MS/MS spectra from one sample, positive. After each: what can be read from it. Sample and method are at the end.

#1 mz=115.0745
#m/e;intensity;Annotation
115.074;100;C6H11O2+ (precursor)
97.064;51;C6H9O+ (H2O lost)
90.944;17;
92.951;5;
88.074;4;
100.941;4;
Assignment: Likely formula C6H10O2 ([M+H]+, ion C6H11O2+). Estimated probability 0.96. RT = 88 s.
Structure candidates for C6H10O2 [M+H]+, most likely first: Caprolactone, O=C1CCCCCO1 31%; 5-Hexanolide, CC1CCCC(=O)O1 4%; Hexane-2,5-dione, CC(=O)CCC(C)=O 4%; Gamma-Caprolactone, CCC1CCC(=O)O1 3%; other 58%

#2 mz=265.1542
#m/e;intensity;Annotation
177.054;100;C10H9O3+ feruloyl acylium
265.152;22;C14H21N2O3+ (precursor)
145.030;15;
178.058;9;
248.123;7;
117.031;5;
149.066;5;
189.166;3;
231.156;3;
Assignment: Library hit: Feruloylputrescine; C14H20N2O3; [M+H]+; COc1cc(C=CC(=O)NCCCCN)ccc1O. RT = 88 s

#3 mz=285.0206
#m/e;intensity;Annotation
156.011;100;C6H6NO2S+ from *S(=O)(=O)c1ccc(N)cc1
285.021;42;C10H10ClN4O2S+ (precursor)
108.043;11;C6H6NO+
157.013;5;
130.016;3;
Assignment: Sulfachloropyridazine, Nc1ccc(S(=O)(=O)Nc2ccc(Cl)nn2)cc1; C10H9ClN4O2S, [M+H]+. No standard was run. Estimated probability 0.91. RT = 136 s.
Structure candidates for C10H9ClN4O2S [M+H]+, most likely first: Sulfachloropyridazine, Nc1ccc(S(=O)(=O)Nc2ccc(Cl)nn2)cc1 91%; Sulfaclozine, Nc1ccc(S(=O)(=O)Nc2cncc(Cl)n2)cc1 4%; other 5%

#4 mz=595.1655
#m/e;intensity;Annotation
287.055;100;C15H11O6+
449.104;43;C21H21O11+
288.055;17;
450.113;13;
367.082;10;C20H15O7+
595.174;8;
134.924;7;
336.967;7;C9H5O14+
441.941;6;
592.378;6;
299.069;6;C20H11O3+
85.028;5;C4H5O2+
404.101;5;
500.461;5;
Assignment: The ion is C27H31O15+. Estimated probability 1.00. RT = 142 s

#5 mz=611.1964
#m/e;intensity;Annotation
303.086;100;C16H15O6+
301.071;50;C16H13O6+
304.098;30;
171.029;28;C7H7O5+
177.055;27;C10H9O3+
179.034;22;C9H7O4+
153.021;20;
449.142;18;C22H25O10+
286.049;16;
463.121;16;C22H23O11+
609.185;16;
301.035;15;C15H9O7+
601.591;15;
465.133;13;
Assignment: [M+H]+ of C28H34O15: Hesperidin, COc1ccc(C2CC(=O)c3c(O)cc(OC4OC(COC5OC(C)C(O)C(O)C5O)C(O)C(O)C4O)cc3O2)cc1O, or an isomer much like it. Estimated probability 0.93. RT = 155 s.
Structure candidates for C28H34O15 [M+H]+, most likely first: Neohesperidin, COc1ccc(C2CC(=O)c3c(O)cc(OC4OC(CO)C(O)C(O)C4OC4OC(C)C(O)C(O)C4O)cc3O2)cc1O 27%; Hesperidin, COc1ccc(C2CC(=O)c3c(O)cc(OC4OC(COC5OC(C)C(O)C(O)C5O)C(O)C(O)C4O)cc3O2)cc1O 13%; COc1ccc(C2CC(=O)c3c(O)cc(OC4OC(CO)C(OC5OC(C)C(O)C(O)C5O)C(O)C4O)cc3O2)cc1O 6%; COc1ccc(C2CC(=O)c3c(O)cc(OC4OC(C(O)C5OC(C)C(O)C(O)C5O)C(O)C(O)C4O)cc3O2)cc1O 4%; COc1ccc(C2CC(=O)c3c(O)cc(OC4OC(C)C(O)C(O)C4OC4OC(CO)C(O)C(O)C4O)cc3O2)cc1O 4%; other 46%

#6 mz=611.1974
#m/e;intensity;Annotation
303.085;100;C16H15O6+
463.114;19;
413.130;11;C15H25O13+
301.062;11;
147.064;10;C6H11O4+
431.130;9;C22H23O9+
464.129;9;
345.101;9;C11H21O12+
449.142;9;C22H25O10+
85.025;8;
302.065;8;
177.054;8;C10H9O3+
465.128;7;
609.181;7;
Assignment: [M+H]+ of C28H34O15: Hesperidin, COc1ccc(C2CC(=O)c3c(O)cc(OC4OC(COC5OC(C)C(O)C(O)C5O)C(O)C(O)C4O)cc3O2)cc1O, or an isomer much like it. Estimated probability 0.93. RT = 155 s.
Structure candidates for C28H34O15 [M+H]+, most likely first: Neohesperidin, COc1ccc(C2CC(=O)c3c(O)cc(OC4OC(CO)C(O)C(O)C4OC4OC(C)C(O)C(O)C4O)cc3O2)cc1O 17%; COc1ccc(C2CC(=O)c3c(O)cc(OC4OC(C)C(O)C(O)C4OC4OC(CO)C(O)C(O)C4O)cc3O2)cc1O 8%; Hesperidin, COc1ccc(C2CC(=O)c3c(O)cc(OC4OC(COC5OC(C)C(O)C(O)C5O)C(O)C(O)C4O)cc3O2)cc1O 8%; COc1cc(O)cc(C2CC(=O)c3c(O)cc(OC4OC(CO)C(O)C(O)C4OC4OC(C)C(O)C(O)C4O)cc3O2)c1 6%; COc1ccc(C=CC(=O)c2c(O)cc(OC3OC(CO)C(O)C(O)C3OC3OC(C)C(O)C(O)C3O)cc2O)cc1O 4%; other 57%

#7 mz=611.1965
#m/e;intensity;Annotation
303.086;100;C16H15O6+
177.056;20;
153.017;18;C7H5O4+
147.065;15;C6H11O4+
301.064;13;
302.070;12;
145.029;12;C9H5O2+
219.028;10;C11H7O5+
304.087;9;
171.027;9;
464.124;9;
178.059;8;
224.052;7;
304.127;6;
Assignment: [M+H]+ of C28H34O15: Hesperidin, COc1ccc(C2CC(=O)c3c(O)cc(OC4OC(COC5OC(C)C(O)C(O)C5O)C(O)C(O)C4O)cc3O2)cc1O, or an isomer much like it. Estimated probability 0.93. RT = 156 s.
Structure candidates for C28H34O15 [M+H]+, most likely first: Hesperidin, COc1ccc(C2CC(=O)c3c(O)cc(OC4OC(COC5OC(C)C(O)C(O)C5O)C(O)C(O)C4O)cc3O2)cc1O 32%; COc1cc(C2CC(=O)c3c(O)cc(OC4OC(CO)C(O)C(O)C4OC4OC(C)C(O)C(O)C4O)cc3O2)ccc1O 13%; Clematin, COc1cc(C2CC(=O)c3c(O)cc(OC4OC(COC5OC(C)C(O)C(O)C5O)C(O)C(O)C4O)cc3O2)ccc1O 10%; Neohesperidin, COc1ccc(C2CC(=O)c3c(O)cc(OC4OC(CO)C(O)C(O)C4OC4OC(C)C(O)C(O)C4O)cc3O2)cc1O 5%; COc1cc(C=CC(=O)c2c(O)cc(OC3OC(CO)C(O)C(O)C3OC3OC(C)C(O)C(O)C3O)cc2O)ccc1O (in silico) 3%; other 37%

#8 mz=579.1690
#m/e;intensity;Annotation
433.111;100;C21H21O10+
271.060;99;C15H11O5+
579.169;32;C27H31O14+ (precursor)
434.111;17;
263.059;12;C6H15O11+
381.007;10;C15H9O12+
554.241;10;
147.043;9;C9H7O2+
419.124;9;
423.360;8;
561.561;8;
458.141;8;
201.058;8;C5H13O8+
390.994;8;
Assignment: Likely formula C27H30O14 ([M+H]+, ion C27H31O14+). Estimated probability 0.98. RT = 157 s.
Structure candidates for C27H30O14 [M+H]+, most likely first: CC1OC(OC2C(Oc3ccc(-c4coc5cc(O)cc(O)c5c4=O)cc3)OC(CO)C(O)C2O)C(O)C(O)C1O 7%; Isorhoifolin, CC1OC(OCC2OC(Oc3cc(O)c4c(=O)cc(-c5ccc(O)cc5)oc4c3)C(O)C(O)C2O)C(O)C(O)C1O 6%; Spherobioside, CC1OC(OCC2OC(Oc3cc(O)c4c(=O)c(-c5ccc(O)cc5)coc4c3)C(O)C(O)C2O)C(O)C(O)C1O 5%; CC1OC(OCC2OC(Oc3ccc(-c4coc5cc(O)cc(O)c5c4=O)cc3)C(O)C(O)C2O)C(O)C(O)C1O 4%; Rhoifolin, CC1OC(OC2C(Oc3cc(O)c4c(=O)cc(-c5ccc(O)cc5)oc4c3)OC(CO)C(O)C2O)C(O)C(O)C1O 3%; other 75%

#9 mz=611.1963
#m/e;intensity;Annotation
303.085;100;C16H15O6+
153.019;46;C7H5O4+
304.091;40;
301.071;37;C16H13O6+
195.027;34;C9H7O5+
449.141;24;C22H25O10+
85.029;22;C4H5O2+
450.154;18;
147.064;18;C6H11O4+
129.052;17;
431.140;16;C15H27O14+
609.185;15;
465.136;15;C22H25O11+
413.116;15;
Assignment: [M+H]+ of C28H34O15: Hesperidin, COc1ccc(C2CC(=O)c3c(O)cc(OC4OC(COC5OC(C)C(O)C(O)C5O)C(O)C(O)C4O)cc3O2)cc1O, or an isomer much like it. Estimated probability 0.93. RT = 157 s.
Structure candidates for C28H34O15 [M+H]+, most likely first: Hesperidin, COc1ccc(C2CC(=O)c3c(O)cc(OC4OC(COC5OC(C)C(O)C(O)C5O)C(O)C(O)C4O)cc3O2)cc1O 17%; Neohesperidin, COc1ccc(C2CC(=O)c3c(O)cc(OC4OC(CO)C(O)C(O)C4OC4OC(C)C(O)C(O)C4O)cc3O2)cc1O 7%; Clematin, COc1cc(C2CC(=O)c3c(O)cc(OC4OC(COC5OC(C)C(O)C(O)C5O)C(O)C(O)C4O)cc3O2)ccc1O 3%; COc1cc(O)cc(C2CC(=O)c3c(O)cc(OC4OC(CO)C(O)C(O)C4OC4OC(C)C(O)C(O)C4O)cc3O2)c1 3%; other 70%

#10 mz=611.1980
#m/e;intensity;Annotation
303.084;100;C16H15O6+
129.052;17;
85.028;15;C4H5O2+
463.121;15;C22H23O11+
153.015;14;
301.067;14;C16H13O6+
286.051;14;
413.121;13;C22H21O8+
464.132;12;
258.050;11;
147.065;10;C6H11O4+
345.099;10;C11H21O12+
449.128;9;C18H25O13+
245.073;9;
Assignment: [M+H]+ of C28H34O15: Hesperidin, COc1ccc(C2CC(=O)c3c(O)cc(OC4OC(COC5OC(C)C(O)C(O)C5O)C(O)C(O)C4O)cc3O2)cc1O, or an isomer much like it. Estimated probability 0.93. RT = 158 s.
Structure candidates for C28H34O15 [M+H]+, most likely first: Hesperidin, COc1ccc(C2CC(=O)c3c(O)cc(OC4OC(COC5OC(C)C(O)C(O)C5O)C(O)C(O)C4O)cc3O2)cc1O 46%; Neohesperidin, COc1ccc(C2CC(=O)c3c(O)cc(OC4OC(CO)C(O)C(O)C4OC4OC(C)C(O)C(O)C4O)cc3O2)cc1O 8%; Clematin, COc1cc(C2CC(=O)c3c(O)cc(OC4OC(COC5OC(C)C(O)C(O)C5O)C(O)C(O)C4O)cc3O2)ccc1O 6%; COc1ccc(C=CC(=O)c2c(O)cc(OC3OC(CO)C(O)C(O)C3OC3OC(C)C(O)C(O)C3O)cc2O)cc1O 4%; other 36%

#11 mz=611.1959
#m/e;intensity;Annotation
303.083;100;C16H15O6+
301.068;27;C16H13O6+
153.016;20;
465.140;19;C22H25O11+
177.054;17;C10H9O3+
286.047;11;
466.146;11;
85.028;10;C4H5O2+
464.125;9;
304.087;8;
432.143;8;
463.117;8;
413.124;7;
575.941;7;
Assignment: [M+H]+ of C28H34O15: Hesperidin, COc1ccc(C2CC(=O)c3c(O)cc(OC4OC(COC5OC(C)C(O)C(O)C5O)C(O)C(O)C4O)cc3O2)cc1O, or an isomer much like it. Estimated probability 0.93. RT = 158 s.
Structure candidates for C28H34O15 [M+H]+, most likely first: Hesperidin, COc1ccc(C2CC(=O)c3c(O)cc(OC4OC(COC5OC(C)C(O)C(O)C5O)C(O)C(O)C4O)cc3O2)cc1O 17%; Neohesperidin, COc1ccc(C2CC(=O)c3c(O)cc(OC4OC(CO)C(O)C(O)C4OC4OC(C)C(O)C(O)C4O)cc3O2)cc1O 7%; Clematin, COc1cc(C2CC(=O)c3c(O)cc(OC4OC(COC5OC(C)C(O)C(O)C5O)C(O)C(O)C4O)cc3O2)ccc1O 5%; COc1cc(O)cc(C2CC(=O)c3c(O)cc(OC4OC(CO)C(O)C(O)C4OC4OC(C)C(O)C(O)C4O)cc3O2)c1 3%; other 68%

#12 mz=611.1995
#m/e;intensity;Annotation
303.084;100;C16H15O6+
301.072;37;C16H13O6+
177.052;30;
153.019;28;
449.139;19;C22H25O10+
304.098;18;
195.027;17;C9H7O5+
317.074;14;
111.046;14;
271.060;12;C15H11O5+
302.074;11;
464.124;10;
463.118;10;C22H23O11+
217.043;9;
Assignment: [M+H]+ of C28H34O15: Hesperidin, COc1ccc(C2CC(=O)c3c(O)cc(OC4OC(COC5OC(C)C(O)C(O)C5O)C(O)C(O)C4O)cc3O2)cc1O, or an isomer much like it. Estimated probability 0.93. RT = 160 s.
Structure candidates for C28H34O15 [M+H]+, most likely first: Neohesperidin, COc1ccc(C2CC(=O)c3c(O)cc(OC4OC(CO)C(O)C(O)C4OC4OC(C)C(O)C(O)C4O)cc3O2)cc1O 17%; Hesperidin, COc1ccc(C2CC(=O)c3c(O)cc(OC4OC(COC5OC(C)C(O)C(O)C5O)C(O)C(O)C4O)cc3O2)cc1O 12%; COc1cc(C2CC(=O)c3c(O)cc(OC4OC(CO)C(O)C(O)C4OC4OC(C)C(O)C(O)C4O)cc3O2)ccc1O 4%; COc1ccc(C2CC(=O)c3c(O)cc(OC4OC(C)C(O)C(O)C4OC4OC(CO)C(O)C(O)C4O)cc3O2)cc1O 4%; Clematin, COc1cc(C2CC(=O)c3c(O)cc(OC4OC(COC5OC(C)C(O)C(O)C5O)C(O)C(O)C4O)cc3O2)ccc1O 4%; other 59%

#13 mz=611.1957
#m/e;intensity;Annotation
303.084;100;C16H15O6+
301.075;28;C9H17O11+
304.091;24;
463.118;20;
177.056;20;
129.054;18;C6H9O3+
153.015;17;
609.169;10;
85.027;9;C4H5O2+
449.147;8;
465.127;8;
147.066;7;
281.062;7;
466.142;6;
Assignment: Tentative: Neohesperidin (C28H34O15, [M+H]+), COc1ccc(C2CC(=O)c3c(O)cc(OC4OC(CO)C(O)C(O)C4OC4OC(C)C(O)C(O)C4O)cc3O2)cc1O, or a close isomer. Ambiguous: Hesperidin (COc1ccc(C2CC(=O)c3c(O)cc(OC4OC(COC5OC(C)C(O)C(O)C5O)C(O)C(O)C4O)cc3O2)cc1O) fits too. RT = 162 s

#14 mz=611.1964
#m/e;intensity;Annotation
303.087;100;C16H15O6+
301.070;62;C16H13O6+
153.015;38;
286.046;21;
177.052;21;
302.069;16;
129.054;15;C6H9O3+
85.026;12;
463.118;12;
154.027;11;
245.038;11;
304.088;9;
465.144;9;
195.026;9;
Assignment: [M+H]+ of C28H34O15: Neohesperidin, COc1ccc(C2CC(=O)c3c(O)cc(OC4OC(CO)C(O)C(O)C4OC4OC(C)C(O)C(O)C4O)cc3O2)cc1O, or an isomer much like it. Estimated probability 0.93. RT = 163 s.
Structure candidates for C28H34O15 [M+H]+, most likely first: Hesperidin, COc1ccc(C2CC(=O)c3c(O)cc(OC4OC(COC5OC(C)C(O)C(O)C5O)C(O)C(O)C4O)cc3O2)cc1O 30%; Neohesperidin, COc1ccc(C2CC(=O)c3c(O)cc(OC4OC(CO)C(O)C(O)C4OC4OC(C)C(O)C(O)C4O)cc3O2)cc1O 15%; other 55%

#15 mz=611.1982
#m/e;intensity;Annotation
303.087;100;C16H15O6+
301.070;38;C16H13O6+
304.089;28;
153.019;20;C7H5O4+
177.058;18;
258.052;17;
286.043;11;
449.145;11;C22H25O10+
302.077;10;
129.052;9;
281.065;8;C13H13O7+
147.064;8;C6H11O4+
195.031;7;
466.145;7;
Assignment: [M+H]+ of C28H34O15: Hesperidin, COc1ccc(C2CC(=O)c3c(O)cc(OC4OC(COC5OC(C)C(O)C(O)C5O)C(O)C(O)C4O)cc3O2)cc1O, or an isomer much like it. Estimated probability 0.93. RT = 163 s.
Structure candidates for C28H34O15 [M+H]+, most likely first: Neohesperidin, COc1ccc(C2CC(=O)c3c(O)cc(OC4OC(CO)C(O)C(O)C4OC4OC(C)C(O)C(O)C4O)cc3O2)cc1O 27%; Hesperidin, COc1ccc(C2CC(=O)c3c(O)cc(OC4OC(COC5OC(C)C(O)C(O)C5O)C(O)C(O)C4O)cc3O2)cc1O 13%; COc1cc(C2CC(=O)c3c(O)cc(OC4OC(CO)C(O)C(O)C4OC4OC(C)C(O)C(O)C4O)cc3O2)ccc1O 5%; COc1ccc(C=CC(=O)c2c(O)cc(OC3OC(CO)C(O)C(O)C3OC3OC(C)C(O)C(O)C3O)cc2O)cc1O 4%; COc1cc(O)cc(C2CC(=O)c3c(O)cc(OC4OC(CO)C(O)C(O)C4OC4OC(C)C(O)C(O)C4O)cc3O2)c1 3%; other 48%

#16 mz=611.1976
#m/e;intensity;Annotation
303.087;100;C16H15O6+
301.070;46;C16H13O6+
304.088;21;
153.017;20;C7H5O4+
177.055;16;C10H9O3+
465.139;14;C22H25O11+
463.123;13;
286.047;13;
85.028;10;C4H5O2+
609.179;9;
302.076;8;
147.066;8;
449.142;7;C22H25O10+
129.051;7;
Assignment: Tentative: Hesperidin (C28H34O15, [M+H]+), COc1ccc(C2CC(=O)c3c(O)cc(OC4OC(COC5OC(C)C(O)C(O)C5O)C(O)C(O)C4O)cc3O2)cc1O, or a close isomer. Ambiguous: Neohesperidin (COc1ccc(C2CC(=O)c3c(O)cc(OC4OC(CO)C(O)C(O)C4OC4OC(C)C(O)C(O)C4O)cc3O2)cc1O) fits too. RT = 165 s

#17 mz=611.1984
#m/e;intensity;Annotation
303.087;100;C16H15O6+
465.139;18;C22H25O11+
153.017;16;C7H5O4+
304.089;14;
301.070;13;C16H13O6+
129.055;13;C6H9O3+
147.064;12;
85.028;11;C4H5O2+
177.055;11;C10H9O3+
463.122;10;
449.148;7;
413.124;6;
466.141;5;
345.095;5;C18H17O7+
Assignment: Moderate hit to Hesperidin, COc1ccc(C2CC(=O)c3c(O)cc(OC4OC(COC5OC(C)C(O)C(O)C5O)C(O)C(O)C4O)cc3O2)cc1O; C28H34O15 as [M+H]+. The formula is firmer than the structure. The spectrum does not separate it from 7-[(2-O-alpha-L-Rhamnopyranosyl-beta-D-glucopyranosyl)oxy]-4',5-dihydroxy-3'-methoxyflavanone (COc1cc(C2CC(=O)c3c(O)cc(OC4OC(CO)C(O)C(O)C4OC4OC(C)C(O)C(O)C4O)cc3O2)ccc1O). RT = 166 s

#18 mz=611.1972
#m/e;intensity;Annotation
303.085;100;C16H15O6+
304.090;19;
85.027;14;C4H5O2+
465.138;14;C22H25O11+
129.053;14;C6H9O3+
153.016;13;
147.064;11;C6H11O4+
177.053;9;C10H9O3+
449.146;9;
431.132;7;C22H23O9+
413.120;6;C22H21O8+
301.068;5;
345.098;5;C18H17O7+
263.056;4;C13H11O6+
Assignment: [M+H]+, C28H34O15, c1(OC)ccc(C2CC(=O)c3c(O)cc(OC4OC(COC5OC(C)C(O)C(O)C5O)C(O)C(O)C4O)cc3O2)cc1O, Hesperidin [level 2] The isomer 7-[(2-O-alpha-L-Rhamnopyranosyl-beta-D-glucopyranosyl)oxy]-4',5-dihydroxy-3'-methoxyflavanone (COc1cc(C2CC(=O)c3c(O)cc(OC4OC(CO)C(O)C(O)C4OC4OC(C)C(O)C(O)C4O)cc3O2)ccc1O) fits about as well. RT = 167 s

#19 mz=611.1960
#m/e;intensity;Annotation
303.085;100;C16H15O6+
301.070;42;C16H13O6+
463.123;14;
304.091;13;
147.063;12;
465.137;12;
177.055;10;C10H9O3+
129.054;10;C6H9O3+
286.047;10;
85.028;10;C4H5O2+
153.017;9;C7H5O4+
345.098;7;C18H17O7+
609.179;6;
413.118;6;
Assignment: [M+H]+ of C28H34O15. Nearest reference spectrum Hesperidin, COc1ccc(C2CC(=O)c3c(O)cc(OC4OC(COC5OC(C)C(O)C(O)C5O)C(O)C(O)C4O)cc3O2)cc1O; the fit is partial, so an isomer is as likely. The spectrum does not separate it from Neohesperidin (COc1ccc(C2CC(=O)c3c(O)cc(OC4OC(CO)C(O)C(O)C4OC4OC(C)C(O)C(O)C4O)cc3O2)cc1O). RT = 168 s

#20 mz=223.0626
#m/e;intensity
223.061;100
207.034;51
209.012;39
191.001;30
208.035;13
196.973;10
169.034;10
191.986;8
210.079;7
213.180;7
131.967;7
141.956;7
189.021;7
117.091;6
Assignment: Unknown. RT = 290 s

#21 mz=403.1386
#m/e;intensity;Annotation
403.138;100;C21H23O8+ (precursor)
373.089;37;C19H17O8+ (C2H6 lost)
388.115;10;
374.096;8;
293.160;4;
355.079;4;C19H15O7+ (C2H8O lost)
313.069;3;C17H13O6+ (C4H10O2 lost)
375.091;3;
357.046;2;
311.010;2;
358.060;2;
343.156;2;
274.073;2;
389.118;2;
Assignment: Likely formula C21H22O8 ([M+H]+, ion C21H23O8+). Estimated probability 1.00. RT = 310 s.
Structure candidates for C21H22O8 [M+H]+, most likely first: Nobiletin, COc1ccc(-c2cc(=O)c3c(OC)c(OC)c(OC)c(OC)c3o2)cc1OC 7%; COc1ccc(OC)c(-c2cc(=O)c3c(OC)c(OC)c(OC)c(OC)c3o2)c1 5%; Hexamethylquercetagetin, COc1ccc(-c2oc3cc(OC)c(OC)c(OC)c3c(=O)c2OC)cc1OC 4%; other 84%

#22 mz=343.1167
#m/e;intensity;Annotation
343.117;100;C19H19O6+ (precursor)
313.070;22;C17H13O6+ (C2H6 lost)
240.232;13;
299.094;9;
285.075;8;C16H13O5+ (C3H6O lost)
282.088;6;
309.075;6;C18H13O5+ (CH6O lost)
310.079;6;
327.085;5;C18H15O6+ (CH4 lost)
297.074;4;C17H13O5+ (C2H6O lost)
328.095;4;
284.065;3;
300.094;3;
325.077;2;
Assignment: [M+H]+ of C19H18O6: Scutellarein tetramethyl ether, COc1ccc(-c2cc(=O)c3c(OC)c(OC)c(OC)cc3o2)cc1, or an isomer much like it. Estimated probability 0.93. RT = 316 s.
Structure candidates for C19H18O6 [M+H]+, most likely first: Scutellarein tetramethyl ether, COc1ccc(-c2cc(=O)c3c(OC)c(OC)c(OC)cc3o2)cc1 38%; 2-(4-hydroxy-3-methylphenyl)-5,6,7-trimethoxychromen-4-one, COc1cc2oc(-c3ccc(O)c(C)c3)cc(=O)c2c(OC)c1OC 3%; other 59%

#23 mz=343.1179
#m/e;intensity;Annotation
343.118;100;C19H19O6+ (precursor)
313.070;29;C17H13O6+ (C2H6 lost)
299.092;10;C17H15O5+ (C2H4O lost)
297.075;9;C17H13O5+ (C2H6O lost)
327.085;9;C18H15O6+ (CH4 lost)
285.078;9;
310.084;7;
328.089;5;
281.081;5;C17H13O4+ (C2H6O2 lost)
314.072;5;
311.089;4;C18H15O5+ (CH4O lost)
282.085;4;
253.088;3;
309.080;3;
Assignment: [M+H]+ of C19H18O6: Scutellarein tetramethyl ether, COc1ccc(-c2cc(=O)c3c(OC)c(OC)c(OC)cc3o2)cc1, or an isomer much like it. Estimated probability 0.97. RT = 317 s.
Structure candidates for C19H18O6 [M+H]+, most likely first: Scutellarein tetramethyl ether, COc1ccc(-c2cc(=O)c3c(OC)c(OC)c(OC)cc3o2)cc1 39%; 2-(4-hydroxy-3-methylphenyl)-5,6,7-trimethoxychromen-4-one, COc1cc2oc(-c3ccc(O)c(C)c3)cc(=O)c2c(OC)c1OC 3%; other 58%

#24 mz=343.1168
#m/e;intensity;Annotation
343.117;100;C19H19O6+ (precursor)
313.070;15;C17H13O6+ (C2H6 lost)
299.091;6;C17H15O5+ (C2H4O lost)
297.074;4;C17H13O5+ (C2H6O lost)
328.091;4;
282.089;4;
285.075;4;C16H13O5+ (C3H6O lost)
327.088;3;C18H15O6+ (CH4 lost)
314.073;2;
310.083;2;
309.079;2;
311.092;2;C18H15O5+ (CH4O lost)
239.074;2;
281.079;2;C17H13O4+ (C2H6O2 lost)
Assignment: [M+H]+ of Scutellarein tetramethyl ether (C19H18O6); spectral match. COc1ccc(-c2cc(=O)c3c(OC)c(OC)c(OC)cc3o2)cc1. RT = 318 s

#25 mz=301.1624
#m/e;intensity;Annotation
135.080;100;C9H11O+
181.121;77;C11H17O2+
163.075;56;C10H11O2+
107.085;46;C8H11+
209.115;32;
167.109;30;
241.141;24;C13H21O4+ (C2H4O2 lost)
191.113;23;
195.101;22;C11H15O3+
196.107;19;
227.130;19;
205.024;19;
269.137;18;C14H21O5+ (CH4O lost)
294.028;17;
Assignment: Likely formula C15H24O6 ([M+H]+, ion C15H25O6+). Estimated probability 0.94. RT = 340 s

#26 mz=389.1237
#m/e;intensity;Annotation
389.122;100;C20H21O8+ (precursor)
359.076;28;C18H15O8+ (C2H6 lost)
341.064;7;C18H13O7+ (C2H8O lost)
374.094;4;
373.086;4;
342.069;4;
356.086;4;
360.092;3;
197.009;3;C8H5O6+
345.091;3;
316.056;3;
326.045;3;
232.069;2;
363.966;2;
Assignment: Likely formula C20H20O8 ([M+H]+, ion C20H21O8+). Estimated probability 0.96. RT = 361 s.
Structure candidates for C20H20O8 [M+H]+, most likely first: 5-Demethylnobiletin, COc1ccc(-c2cc(=O)c3c(O)c(OC)c(OC)c(OC)c3o2)cc1OC 19%; UNII-8YB4C23QVN, COc1ccc(-c2cc(=O)c3c(OC)c(OC)c(O)c(OC)c3o2)cc1OC 5%; other 76%

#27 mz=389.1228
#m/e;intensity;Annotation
389.122;100;C20H21O8+ (precursor)
359.076;60;C18H15O8+ (C2H6 lost)
374.102;9;
342.066;8;
197.007;7;C8H5O6+
343.068;6;
341.067;6;C18H13O7+ (C2H8O lost)
163.075;4;C10H11O2+
169.012;3;C7H5O5+
227.052;3;
304.089;3;
331.081;3;C17H15O7+ (C3H6O lost)
361.054;3;
340.086;3;
Assignment: Likely formula C20H20O8 ([M+H]+, ion C20H21O8+). Estimated probability 0.94. RT = 363 s.
Structure candidates for C20H20O8 [M+H]+, most likely first: UNII-8YB4C23QVN, COc1ccc(-c2cc(=O)c3c(OC)c(OC)c(O)c(OC)c3o2)cc1OC 15%; 5-Demethylnobiletin, COc1ccc(-c2cc(=O)c3c(O)c(OC)c(OC)c(OC)c3o2)cc1OC 6%; other 79%

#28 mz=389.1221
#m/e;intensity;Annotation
389.123;100;C20H21O8+ (precursor)
359.075;51;C18H15O8+ (C2H6 lost)
341.057;16;
197.004;12;
374.096;7;
356.081;6;
360.079;6;
193.091;5;
327.081;5;
319.233;4;
373.098;4;
246.980;4;
227.069;4;C14H11O3+
371.103;3;
Assignment: Likely formula C20H20O8 ([M+H]+, ion C20H21O8+). Estimated probability 0.94. RT = 364 s.
Structure candidates for C20H20O8 [M+H]+, most likely first: Myricetin 3,7,3',4',5'-O-Methylether, COc1cc(O)c2c(=O)c(OC)c(-c3cc(OC)c(OC)c(OC)c3)oc2c1 10%; 5-Demethylnobiletin, COc1ccc(-c2cc(=O)c3c(O)c(OC)c(OC)c(OC)c3o2)cc1OC 8%; UNII-8YB4C23QVN, COc1ccc(-c2cc(=O)c3c(OC)c(OC)c(O)c(OC)c3o2)cc1OC 4%; 4'-hydroxy-3',5,6,7,8-pentamethoxyflavone, COc1cc(-c2cc(=O)c3c(OC)c(OC)c(OC)c(OC)c3o2)ccc1O 3%; other 75%

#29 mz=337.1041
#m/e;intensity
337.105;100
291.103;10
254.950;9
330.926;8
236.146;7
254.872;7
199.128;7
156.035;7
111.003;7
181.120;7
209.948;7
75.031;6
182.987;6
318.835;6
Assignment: Not annotated. RT = 385 s

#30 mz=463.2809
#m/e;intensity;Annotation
337.273;100;C21H37O3+
338.279;28;
183.045;13;C12H7O2+
339.283;9;
127.014;9;C2H8O4P+
155.008;6;
95.084;5;C7H11+
123.117;5;C9H15+
201.047;4;
264.242;4;
113.096;4;
263.237;4;
125.104;3;
373.258;3;
Assignment: Likely formula C23H43O7P ([M+H]+, ion C23H44O7P+). Estimated probability 0.93. RT = 478 s.
Structure candidates for C23H43O7P [M+H]+, most likely first: CCCCCC=CCC=CCCCCCCCC(=O)OCC(O)COP(=O)(O)OCC 50%; CCCCCC=CCC=CCCCCCCCC(=O)OCC(O)COP(=O)(OC)OC (in silico) 4%; CCCCCC=CCC=CCCCCCCCC(=O)OC(CO)COP(=O)(O)OCC (in silico) 3%; other 43%

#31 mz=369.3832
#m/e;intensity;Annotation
369.382;100;C23H49N2O+ (precursor)
324.325;81;C21H42NO+ (C2H7N lost)
325.331;8;
324.287;4;
116.982;3;
Assignment: Likely formula C23H48N2O ([M+H]+, ion C23H49N2O+). Estimated probability 0.91. RT = 517 s.
Structure candidates for C23H48N2O [M+H]+, most likely first: Stearamidopropyl dimethylamine, CCCCCCCCCCCCCCCCCC(=O)NCCCN(C)C 49%; N-[3-(dimethylamino)propyl]-16-methylheptadecanamide, CC(C)CCCCCCCCCCCCCCC(=O)NCCCN(C)C 23%; N-[1-(dimethylamino)propan-2-yl]octadecanamide, CCCCCCCCCCCCCCCCCC(=O)NC(C)CN(C)C 4%; other 24%

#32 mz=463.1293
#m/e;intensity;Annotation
225.041;100;
299.061;77;
223.061;73;C9H13F2O2S+
297.081;29;
355.068;23;
300.060;22;
283.032;17;
209.010;17;
227.040;17;
267.000;16;
226.043;14;
285.016;14;
301.068;13;
371.102;12;
Assignment: The ion is C23H22F3N2O3S+. Estimated probability 0.92. RT = 556 s

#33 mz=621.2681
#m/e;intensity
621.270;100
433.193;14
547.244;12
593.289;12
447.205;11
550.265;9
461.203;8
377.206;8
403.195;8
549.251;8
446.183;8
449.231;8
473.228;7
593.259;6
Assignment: Unknown. RT = 558 s

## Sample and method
Source: Citrus sinensis
Instrument: maXis 4G
Sample metadata: strain: Valencia orange; material: leaf; extract: ethanol
Data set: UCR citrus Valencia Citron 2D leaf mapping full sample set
